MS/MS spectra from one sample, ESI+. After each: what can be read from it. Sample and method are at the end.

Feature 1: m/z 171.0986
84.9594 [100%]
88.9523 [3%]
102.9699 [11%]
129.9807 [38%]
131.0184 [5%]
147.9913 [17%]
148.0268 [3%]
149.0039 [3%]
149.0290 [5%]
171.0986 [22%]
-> No annotation. tR 354 s.

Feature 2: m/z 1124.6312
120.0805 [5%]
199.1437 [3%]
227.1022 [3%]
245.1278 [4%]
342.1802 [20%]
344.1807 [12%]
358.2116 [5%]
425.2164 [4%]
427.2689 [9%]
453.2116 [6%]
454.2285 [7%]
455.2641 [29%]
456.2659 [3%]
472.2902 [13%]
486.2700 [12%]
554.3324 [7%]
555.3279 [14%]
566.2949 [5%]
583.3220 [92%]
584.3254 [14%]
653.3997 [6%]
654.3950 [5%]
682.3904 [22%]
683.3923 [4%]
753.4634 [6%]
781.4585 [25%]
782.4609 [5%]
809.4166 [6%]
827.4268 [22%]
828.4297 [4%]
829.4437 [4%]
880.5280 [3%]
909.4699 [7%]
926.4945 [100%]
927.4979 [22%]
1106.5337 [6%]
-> Not annotated. tR 355 s.

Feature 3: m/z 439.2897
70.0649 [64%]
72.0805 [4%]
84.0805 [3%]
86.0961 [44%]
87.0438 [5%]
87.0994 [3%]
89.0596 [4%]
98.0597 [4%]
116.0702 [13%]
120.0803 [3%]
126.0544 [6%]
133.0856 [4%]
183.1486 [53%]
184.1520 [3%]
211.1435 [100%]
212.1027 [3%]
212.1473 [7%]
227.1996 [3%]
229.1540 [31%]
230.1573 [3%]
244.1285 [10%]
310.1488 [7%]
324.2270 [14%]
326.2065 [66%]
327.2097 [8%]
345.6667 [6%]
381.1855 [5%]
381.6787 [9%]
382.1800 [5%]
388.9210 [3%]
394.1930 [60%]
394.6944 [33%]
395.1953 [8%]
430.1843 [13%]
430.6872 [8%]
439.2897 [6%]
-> Ion C22H39N4O5+, likely [M+H]+ of C22H38N4O5; structure open. Likely class: Polypeptides. tR 355 s.
Peak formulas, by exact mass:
m/z 70.0649 C4H8N+
m/z 86.0961 C5H12N+
m/z 87.0438 C4H7O2+
m/z 116.0702 C5H10NO2+
m/z 126.0544 C6H8NO2+
m/z 183.1486 C10H19N2O+
m/z 211.1435 C11H19N2O2+
m/z 229.1540 C11H21N2O3+
m/z 244.1285 C10H18N3O4+
m/z 324.2270 C17H30N3O3+
m/z 326.2065 C16H28N3O4+
m/z 439.2897 C22H39N4O5+ precursor

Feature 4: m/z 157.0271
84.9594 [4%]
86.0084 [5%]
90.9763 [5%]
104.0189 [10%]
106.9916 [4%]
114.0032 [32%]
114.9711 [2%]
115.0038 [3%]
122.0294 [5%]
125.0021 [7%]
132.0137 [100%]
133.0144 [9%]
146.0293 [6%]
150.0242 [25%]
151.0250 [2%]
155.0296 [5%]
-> No annotation. tR 358 s.

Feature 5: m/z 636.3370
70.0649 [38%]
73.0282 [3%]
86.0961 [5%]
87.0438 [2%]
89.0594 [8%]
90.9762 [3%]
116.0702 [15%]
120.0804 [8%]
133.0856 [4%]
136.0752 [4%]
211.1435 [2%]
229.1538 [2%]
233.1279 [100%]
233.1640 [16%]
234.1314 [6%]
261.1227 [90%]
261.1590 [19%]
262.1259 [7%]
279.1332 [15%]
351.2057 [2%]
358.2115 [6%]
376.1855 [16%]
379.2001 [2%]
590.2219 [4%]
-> Ion C34H46N5O7+, likely [M+H]+ of C34H45N5O7; structure open. tR 359 s.
Possible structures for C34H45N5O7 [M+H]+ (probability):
CCC(C)C(NC(=O)C(N)Cc1ccccc1)C(=O)N1CCCC1C(=O)NC(Cc1ccc(O)cc1)C(=O)N1CCCC1C(=O)O (in silico): 0.07
CC(C)CC(NC(=O)C(N)Cc1ccccc1)C(=O)N1CCCC1C(=O)NC(Cc1ccc(O)cc1)C(=O)N1CCCC1C(=O)O (in silico): 0.03
none of these: 0.90
Peak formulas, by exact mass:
m/z 70.0649 C4H8N+
m/z 86.0961 C5H12N+
m/z 116.0702 C5H10NO2+
m/z 120.0804 C8H10N+
m/z 136.0752 C8H10NO+
m/z 233.1279 C13H17N2O2+
m/z 233.1640 C14H21N2O+
m/z 261.1227 C14H17N2O3+
m/z 261.1590 C15H21N2O2+
m/z 279.1332 C14H19N2O4+
m/z 358.2115 C20H28N3O3+
m/z 376.1855 C19H26N3O5+

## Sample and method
Organism: Archangium primigenium
Mass spectrometer: Orbitrap Fusion
Method: Orbitrap Fusion
Title: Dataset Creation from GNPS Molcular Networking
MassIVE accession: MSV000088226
